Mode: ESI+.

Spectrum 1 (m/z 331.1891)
(331.1882,100)(C20H27O4+ (precursor)) (313.1792,31)(C20H25O3+) (295.1701,7)(C20H23O2+) (285.1842,42)(C19H25O2+) (267.1739,55)(C19H23O+) (257.1900,7)(C18H25O+) (249.1642,7)(C19H21+) (239.1790,9)(C18H23+) (225.1633,8)(C17H21+) (225.1275,7)(C16H17O+)
(211.1116,11)(C15H15O+) (203.1067,9)(C13H15O2+) (191.1064,8)(C12H15O2+) (187.1110,6)(C13H15O+) (163.0745,6)(C10H11O2+) (161.0960,14)(C11H13O+) (159.1158,6)(C12H15+) (147.0804,32)(C10H11O+) (135.0802,12)(C9H11O+) (133.1013,9)(C10H13+)
(121.1007,7)(C9H13+) (119.0850,6)(C9H11+) (114.1278,23) (109.1010,9)(C8H13+) (107.0854,13)(C8H11+) (95.0856,8)(C7H11+) (83.0855,8)(C6H11+) (81.0698,7)(C6H9+)
Annotation: Ion formula C20H27O4+; adduct and structure open. It comes off at 4.3 min.

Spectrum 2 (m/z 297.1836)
(297.1848,100)(C20H25O2+ (precursor)) (282.1610,13)(C19H22O2+•) (279.1750,7)(C20H23O+) (269.1893,6)(C19H25O+) (269.1533,14)(C18H21O2+) (261.1632,3)(C20H21+) (252.1869,4) (251.1790,55)(C19H23+) (236.1555,6)(C18H20+•) (223.1479,8)(C17H19+)
(221.1324,3)(C17H17+) (211.1477,33)(C16H19+) (209.1322,14)(C16H17+) (195.1166,17)(C15H15+) (183.1166,6)(C14H15+) (181.1009,6)(C14H13+) (173.1324,4)(C13H17+) (171.1167,6)(C13H15+) (169.1008,7)(C13H13+) (159.1167,4)(C12H15+)
(157.1010,15)(C12H13+) (145.1010,54)(C11H13+) (133.1011,12)(C10H13+) (131.0854,29)(C10H11+) (119.0854,12)(C9H11+) (107.0854,9)(C8H11+) (95.0854,4)(C7H11+) (93.0698,3)(C7H9+)
Annotation: Ion formula C20H25O2+; adduct and structure open. It comes off at 4.5 min.

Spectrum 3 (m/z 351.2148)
(351.2142,43)(C20H31O5+ (precursor)) (333.2054,73)(C20H29O4+) (315.1948,39)(C20H27O3+) (305.2103,29)(C19H29O3+) (303.1950,100)(C19H27O3+) (297.1839,11)(C20H25O2+) (287.2001,60)(C19H27O2+) (286.1875,6) (285.1849,9)(C19H25O2+) (269.1895,70)(C19H25O+)
(259.2059,8)(C18H27O+) (257.1894,32)(C18H25O+) (251.1791,15)(C19H23+) (241.1944,16)(C18H25+) (239.1797,10)(C18H23+) (233.1169,7)(C14H17O3+) (227.1792,10)(C17H23+) (175.1113,8)(C12H15O+) (161.0959,6)(C11H13O+) (159.1165,9)(C12H15+)
(149.0958,7)(C10H13O+) (147.1168,6)(C11H15+) (145.1007,9)(C11H13+) (133.1010,7)(C10H13+) (121.1011,11)(C9H13+) (109.1012,13)(C8H13+) (107.0854,12)(C8H11+) (95.0857,9)(C7H11+)
Annotation: Ion formula C20H31O5+; adduct and structure open. Class: Prenol lipids. It comes off at 4.6 min.

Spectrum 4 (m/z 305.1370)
(305.1377,100)(C17H21O5+ (precursor)) (287.2000,2) (259.2052,2) (259.1324,10)(C16H19O3+) (241.1218,2) (217.1220,6)(C14H17O2+) (203.0699,7)(C12H11O3+) (189.0544,8)(C11H9O3+) (180.1017,9) (177.0545,69)(C10H9O3+)
(167.1060,1) (163.0752,2) (137.0231,3)(C7H5O3+) (109.1012,2) (107.0854,3) (95.0855,2) (81.0698,2)
Annotation: Ion formula C17H21O5+; adduct and structure open. Class: Prenol lipids. It comes off at 4.4 min.

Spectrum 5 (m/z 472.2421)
(472.2434,49)(C25H34N3O6+ (precursor)) (454.2321,3) (412.2225,34)(C23H30N3O4+) (394.2120,5)(C23H28N3O3+) (347.1595,100)(C18H23N2O5+) (346.1519,8) (345.1457,3) (330.1331,15)(C18H20NO5+) (329.1492,36)(C18H21N2O4+) (312.1219,3)
(311.1390,4) (304.1538,2) (302.1375,3) (287.1386,45)(C16H19N2O3+) (269.1278,12)(C16H17N2O2+) (180.1017,16)(C10H14NO2+) (166.0863,3) (162.0914,2) (126.0913,11)(C7H12NO+) (83.0856,5)(C6H11+)
Annotation: C25H34N3O6+; most likely C25H33N3O6 as [M+H]+. No structure assigned. Class: Tetrapyrroles and derivatives. It comes off at 4.4 min.

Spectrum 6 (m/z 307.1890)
(307.1898,44)(C18H27O4+ (precursor)) (289.1794,37)(C18H25O3+) (289.1434,5) (285.0482,18) (284.0548,7) (283.0508,15) (271.1690,7)(C18H23O2+) (266.1241,5) (261.1847,41)(C17H25O2+) (261.1185,24)
(247.1689,25)(C16H23O2+) (243.1742,9)(C17H23O+) (243.1078,40) (225.0975,5) (215.1435,9)(C15H19O+) (191.1433,12)(C13H19O+) (175.1113,10)(C12H15O+) (167.1066,100)(C10H15O2+) (159.1167,7)(C12H15+) (149.0961,13)(C10H13O+)
(147.1170,5)(C11H15+) (141.0910,8)(C8H13O2+) (121.1012,13)(C9H13+) (113.0959,5)(C7H13O+) (109.1013,10)(C8H13+) (107.0855,48)(C8H11+) (95.0856,8)(C7H11+) (93.0700,5)(C7H9+)
Annotation: Ion formula C18H27O4+; adduct and structure open. It comes off at 4.3 min.

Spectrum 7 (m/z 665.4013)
(315.1949,10)(C20H27O3+) (297.1844,19)(C20H25O2+) (279.1738,3) (271.2049,3) (269.1895,100)(C19H25O+) (253.1947,4) (251.1790,20)(C19H23+) (201.1267,2) (175.1116,25)(C12H15O+) (145.1010,9)(C11H13+)
Annotation: Ion formula C40H57O8+; adduct and structure open. It comes off at 4.5 min.

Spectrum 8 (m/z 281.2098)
(281.2088,8)(C17H29O3+ (precursor)) (235.0595,4) (217.1944,3) (217.0493,42) (199.0391,14) (161.1320,5)(C12H17+) (149.1322,3) (147.1163,4) (137.1320,4)(C10H17+) (135.1166,16)(C10H15+)
(133.1013,4) (123.1167,15)(C9H15+) (121.1011,15)(C9H13+) (115.0387,4) (109.1011,45)(C8H13+) (107.0856,8)(C8H11+) (107.0492,3) (97.1011,4) (95.0854,100)(C7H11+) (93.0698,8)(C7H9+)
(87.0440,7)(C4H7O2+) (84.9598,7) (83.0855,5)(C6H11+) (81.0698,81)(C6H9+) (79.0541,5)(C6H7+) (69.0699,5)(C5H9+) (67.0543,41)(C5H7+) (55.0546,4)(C4H7+)
Annotation: Ion formula C17H29O3+; adduct and structure open. It comes off at 4.5 min.

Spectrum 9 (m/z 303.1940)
(303.1956,100)(C19H27O3+ (precursor)) (285.1850,55)(C19H25O2+) (267.1741,20)(C19H23O+) (257.2274,18) (257.1899,83)(C18H25O+) (243.1742,17)(C17H23O+) (239.1786,37)(C18H23+) (229.1953,15)(C17H25+) (215.1436,15)(C15H19O+) (180.1016,32)
(175.1122,14)(C12H15O+) (161.0958,43)(C11H13O+) (159.1169,24)(C12H15+) (151.1119,32)(C10H15O+) (149.0963,15)(C10H13O+) (147.1169,23)(C11H15+) (145.1010,19)(C11H13+) (135.1167,22)(C10H15+) (135.0804,32)(C9H11O+) (133.1009,46)(C10H13+)
(123.1165,26)(C9H15+) (121.1011,30)(C9H13+) (119.0852,22)(C9H11+) (109.1009,43)(C8H13+) (107.0853,46)(C8H11+) (95.0854,46)(C7H11+) (93.0697,18)(C7H9+) (81.0699,25)(C6H9+)
Annotation: Ion formula C19H27O3+; adduct and structure open. It comes off at 4.5 min.

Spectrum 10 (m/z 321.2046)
(321.2044,26)(C19H29O4+ (precursor)) (303.1948,46)(C19H27O3+) (285.1848,24)(C19H25O2+) (277.1803,39)(C17H25O3+) (275.2004,100)(C18H27O2+) (259.1689,19)(C17H23O2+) (257.1898,96)(C18H25O+) (257.1533,20)(C17H21O2+) (239.1790,37)(C18H23+) (231.1743,46)(C16H23O+)
(229.1947,16)(C17H25+) (215.1794,15)(C16H23+) (213.1637,41)(C16H21+) (211.1483,16)(C16H19+) (189.1268,29)(C13H17O+) (171.1166,22)(C13H15+) (161.1326,15)(C12H17+) (149.0961,22)(C10H13O+) (147.1170,16)(C11H15+) (145.1008,15)(C11H13+)
(133.1012,20)(C10H13+) (131.0853,19)(C10H11+) (121.1012,26)(C9H13+) (119.0858,18)(C9H11+) (113.0961,16)(C7H13O+) (109.1013,36)(C8H13+) (95.0855,30)(C7H11+) (81.0699,27)(C6H9+)
Annotation: C19H29O4+; most likely C19H28O4 as [M+H]+. No structure assigned. It comes off at 4.3 min.

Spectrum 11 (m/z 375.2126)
(375.2139,100)(C20H32NaO5+ (precursor)) (373.3085,2) (357.2026,59)(C20H30NaO4+) (357.1648,3) (356.2212,7) (339.1920,8) (333.2049,1) (316.1985,2) (315.1939,6)(C18H28NaO3+) (278.1460,2)
(277.1429,7)(C16H21O4+) (270.1914,2) (269.1889,3)(C19H25O+) (232.1406,2) (231.1371,9)(C15H19O2+) (165.8208,1) (131.0854,2) (117.9062,1) (79.0545,1)
Annotation: C20H32NaO5+; most likely C20H32O5 as [M+Na]+. No structure assigned. It comes off at 4.4 min.
Ranked candidates for C20H32O5 [M+Na]+: PGI2, CCCCCC(O)C=CC1C(O)CC2OC(=CCCCC(=O)O)CC21 (21%); 15-keto Prostaglandin E1, CCCCCC(=O)C=CC1C(O)CC(=O)C1CCCCCCC(=O)O (21%); Prostaglandin H2, CCCCCC(O)C=CC1C2CC(OO2)C1CC=CCCCC(=O)O (4%); none of these (54%)

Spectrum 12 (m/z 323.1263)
(323.1273,81)(C20H19O4+ (precursor)) (308.1038,21)(C19H16O4+•) (305.1695,3) (305.1168,11)(C20H17O3+) (295.1321,3) (295.0959,5)(C18H15O4+) (294.0883,4) (293.0805,5)(C18H13O4+) (292.1089,14)(C19H16O3+•) (291.1010,100)(C19H15O3+)
(280.1082,2) (277.0856,5)(C18H13O3+) (276.0776,15)(C18H12O3+•) (269.0804,7)(C16H13O4+) (263.1062,35)(C18H15O2+) (260.0830,4) (259.0750,13)(C18H11O2+) (248.0828,5) (241.0855,9)(C15H13O3+) (231.0802,15)(C17H11O+)
(203.0851,3) (199.0751,3) (157.1221,2) (139.1118,4) (123.1165,3) (109.1011,5)(C8H13+) (95.0855,2) (81.0698,3)
Annotation: Ion formula C20H19O4+; adduct and structure open. It comes off at 4.6 min.

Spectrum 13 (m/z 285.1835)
(267.1741,77)(C19H23O+) (243.1370,12)(C16H19O2+) (239.1793,100)(C18H23+) (229.1224,21)(C15H17O2+) (215.1071,27)(C14H15O2+) (211.1480,26)(C16H19+) (203.1062,16)(C13H15O2+) (197.1320,34)(C15H17+) (189.0909,39)(C12H13O2+) (183.1168,30)(C14H15+)
(177.0909,12)(C11H13O2+) (171.1164,20)(C13H15+) (163.0752,24)(C10H11O2+) (157.1012,18)(C12H13+) (155.0856,12)(C12H11+) (147.1168,40)(C11H15+) (145.1010,28)(C11H13+) (143.0854,17)(C11H11+) (133.1012,33)(C10H13+) (131.0854,19)(C10H11+)
(121.1009,20)(C9H13+) (119.0854,64)(C9H11+) (109.1011,22)(C8H13+) (107.0849,21)(C8H11+) (105.0700,18)(C8H9+) (95.0854,32)(C7H11+) (81.0697,21)(C6H9+) (56.0498,16)
Annotation: Ion formula C19H25O2+; adduct and structure open. Co-elutes with scan 9, which gives this ion as a fragment: possibly formed in the source. It comes off at 4.5 min.

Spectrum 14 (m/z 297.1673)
(297.1651,30) (279.1561,6) (261.1484,2) (251.1639,7)(C15H23O3+) (243.1381,4)(C16H19O2+) (233.1533,100)(C15H21O2+) (215.1428,18)(C15H19O+) (209.1327,3) (201.0721,3) (197.1323,10)(C15H17+)
(173.1325,4) (121.1012,8)(C9H13+) (119.0853,3) (105.0695,2) (95.0855,2)
Annotation: C16H25O5+; most likely C16H24O5 as [M+H]+. No structure assigned. It comes off at 4.4 min.

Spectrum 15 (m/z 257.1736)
(257.1710,52) (239.1636,11)(C14H23O3+) (221.1533,68)(C14H21O2+) (211.1480,40) (203.1429,36)(C14H19O+) (193.1585,100)(C13H21O+) (185.1323,46)(C14H17+) (175.1479,53)(C13H19+) (161.1324,30)(C12H17+) (155.0853,16)
(147.1168,10)(C11H15+) (139.0755,10) (137.0960,16)(C9H13O+) (133.1014,13)(C10H13+) (127.1115,9) (125.0599,15) (123.0804,17)(C8H11O+) (121.1011,11)(C9H13+) (119.0855,19)(C9H11+) (113.0597,16)
(107.0856,14)(C8H11+) (105.0698,12)(C8H9+) (99.0802,9)(C6H11O+) (97.0647,22)(C6H9O+) (95.0855,24)(C7H11+) (93.0699,13)(C7H9+) (83.0855,13)(C6H11+) (81.0698,25)(C6H9+)
Annotation: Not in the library, but it fragments like Dodecanedioic acid (O=C(O)CCCCCCCCCCC(=O)O) offset by +26.0157 = +C2H2. Likely C14H24O4, observed as [M+H]+. Treat the relationship as a lead only. It comes off at 4.4 min.

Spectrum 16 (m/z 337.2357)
(319.2252,18) (301.2155,100)(C20H29O2+) (283.2052,62)(C20H27O+) (265.1947,40)(C20H25+) (217.1583,21)(C15H21O+) (209.1326,17) (199.1480,44) (191.1063,40)(C12H15O2+) (189.1272,14)(C13H17O+) (187.1478,20)(C14H19+)
(187.1117,16) (185.1320,18)(C14H17+) (173.1323,18)(C13H17+) (171.1165,26)(C13H15+) (159.1166,17)(C12H15+) (157.1010,18)(C12H13+) (147.1166,21)(C11H15+) (145.1011,21)(C11H13+) (133.1010,18)(C10H13+) (131.0854,16)(C10H11+)
(125.0960,45)(C8H13O+) (111.0803,16)(C7H11O+) (109.1011,16)(C8H13+) (107.0854,15)(C8H11+) (99.0803,17)(C6H11O+) (97.0647,15)(C6H9O+) (95.0854,24)(C7H11+) (81.0698,23)(C6H9+)
Annotation: Ion formula C20H33O4+; adduct and structure open. It comes off at 4.6 min.

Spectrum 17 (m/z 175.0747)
(175.0751,100)(C11H11O2+ (precursor)) (161.0584,1) (160.0517,21)(C10H8O2+•) (152.0707,2) (147.0802,2)(C10H11O+) (144.0570,2)(C10H8O+•) (143.0490,11)(C10H7O+) (134.0600,1) (129.0697,1)(C10H9+) (117.0697,2)(C9H9+)
(115.0541,7)(C9H7+)
Annotation: Ion formula C11H11O2+; adduct and structure open. It comes off at 4.6 min.

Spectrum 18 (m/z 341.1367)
(341.1377,7)(C20H21O5+ (precursor)) (323.1269,31)(C20H19O4+) (311.1268,10)(C19H19O4+) (308.1034,14)(C19H16O4+•) (296.1035,10) (292.1084,7) (291.1007,88)(C19H15O3+) (283.0959,16)(C17H15O4+) (279.1008,18)(C18H15O3+) (276.0774,10)(C18H12O3+•)
(271.0957,60)(C16H15O4+) (270.0879,42)(C16H14O4+•) (263.1060,31)(C18H15O2+) (259.0746,9)(C18H11O2+) (256.0723,7) (239.0697,22)(C15H11O3+) (231.0799,9)(C17H11O+) (217.0854,17)(C13H13O3+) (211.0749,7)(C14H11O2+) (199.0749,5)(C13H11O2+)
(189.0905,21)(C12H13O2+) (187.0750,40)(C12H11O2+) (177.0544,8)(C10H9O3+) (175.0750,22)(C11H11O2+) (165.0545,7)(C9H9O3+) (151.0750,7)(C9H11O2+) (137.0594,100)(C8H9O2+) (133.0281,6)(C8H5O2+)
Annotation: Ion formula C20H21O5+; adduct and structure open. Class: Furanoid lignans. May be an in-source fragment. It comes off at 4.6 min.

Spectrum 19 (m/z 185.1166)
(185.1166,47)(C10H17O3+ (precursor)) (163.0178,60) (161.9298,35) (149.0124,43) (145.0084,28) (143.9186,87) (143.0855,12) (139.1121,31)(C9H15O+) (131.0020,12) (129.0546,12)(C6H9O3+)
(121.1014,38)(C9H13+) (120.9653,29) (115.0867,45) (111.0807,15)(C7H11O+) (111.0442,13)(C6H7O2+) (107.0856,13)(C8H11+) (97.0651,17)(C6H9O+) (95.0858,17)(C7H11+) (93.0701,39)(C7H9+) (84.9597,73)
(83.0856,30)(C6H11+) (81.0701,26)(C6H9+) (69.0700,100)(C5H9+) (69.0338,40)(C4H5O+) (60.9579,14) (57.0704,13)(C4H9+) (57.0340,28)(C3H5O+) (55.0548,14)(C4H7+)
Annotation: Ion formula C10H17O3+; adduct and structure open. It comes off at 4.3 min.

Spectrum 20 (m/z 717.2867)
(323.1274,2) (311.1270,2) (291.1016,5)(C19H15O3+) (205.0860,3) (189.0908,8)(C12H13O2+) (187.0750,24)(C12H11O2+) (175.0752,100)(C11H11O2+) (163.0750,3) (153.0543,2) (143.0492,7)(C10H7O+)
(137.0596,50)(C8H9O2+)
Annotation: Ion formula C40H45O12+; adduct and structure open. It comes off at 4.6 min.
Ranked candidates for C20H22O6 [2M+H]+: pinoresinol, COc1cc(C2OCC3C(c4ccc(O)c(OC)c4)OCC23)ccc1O (30%); COc1ccc(C2OCC3C(c4ccc(OC)c(O)c4)OCC23)cc1O (4%); none of these (66%)

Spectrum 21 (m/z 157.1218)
(139.1116,17)(C9H15O+) (121.1011,6)(C9H13+) (116.0899,6) (115.9640,3) (115.0865,48) (111.1167,32)(C8H15+) (97.1012,2) (97.0648,4)(C6H9O+) (95.0854,3) (93.0699,2)
(83.0855,3) (81.0698,4)(C6H9+) (69.0699,100)(C5H9+) (58.0653,2) (55.0546,8)(C4H7+)
Annotation: C9H17O2+; most likely C9H16O2 as [M+H]+. No structure assigned. Class: Lactones. It comes off at 4.3 min.

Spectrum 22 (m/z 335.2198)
(335.2237,23)(C20H31O4+ (precursor)) (317.2101,29)(C20H29O3+) (299.2003,26)(C20H27O2+) (289.2156,31)(C19H29O2+) (271.2051,100)(C19H27O+) (271.1696,18)(C18H23O2+) (253.1948,42)(C19H25+) (243.2099,14)(C18H27+) (229.1582,13)(C16H21O+) (219.1372,12)(C14H19O2+)
(215.1430,14)(C15H19O+) (211.1478,15) (197.1322,16) (189.1272,41)(C13H17O+) (175.1116,14)(C12H15O+) (173.1326,22)(C13H17+) (167.1065,12)(C10H15O2+) (163.1122,14)(C11H15O+) (159.1164,14)(C12H15+) (153.0915,23)(C9H13O2+)
(147.1170,17)(C11H15+) (145.1011,16)(C11H13+) (135.1163,15)(C10H15+) (121.1010,20)(C9H13+) (119.0857,12)(C9H11+) (109.1011,17)(C8H13+) (107.0855,20)(C8H11+) (95.0855,24)(C7H11+)
Annotation: C20H31O4+; most likely C20H30O4 as [M+H]+. No structure assigned. Class: Prenol lipids. It comes off at 4.4 min.
Ranked candidates for C20H30O4 [M+H]+: C=CC1(C)CC(O)C2(CCC3C(C)(C(=O)O)CCCC3(C)C2=O)C1 (9%); 8alpha-8-Hydroxy-12-oxo-13-abieten-18-oic acid, CC(C)C1=CC2(O)CCC3C(C)(C(=O)O)CCCC3(C)C2CC1=O (7%); none of these (84%)

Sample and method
Species: Mandrillus sphinx
Acquired on: Q Exactive
Study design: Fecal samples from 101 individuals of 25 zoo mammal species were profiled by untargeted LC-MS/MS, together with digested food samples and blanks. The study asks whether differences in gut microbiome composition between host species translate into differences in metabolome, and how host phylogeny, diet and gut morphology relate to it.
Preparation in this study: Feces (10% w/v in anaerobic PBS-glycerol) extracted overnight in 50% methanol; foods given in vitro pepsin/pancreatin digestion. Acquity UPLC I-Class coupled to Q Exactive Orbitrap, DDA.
Material: feces
Extract: 50% methanol
Method: LC-MS/MS, Q Exactive, DDA
Project: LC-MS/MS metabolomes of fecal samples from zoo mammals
Keywords: Feces
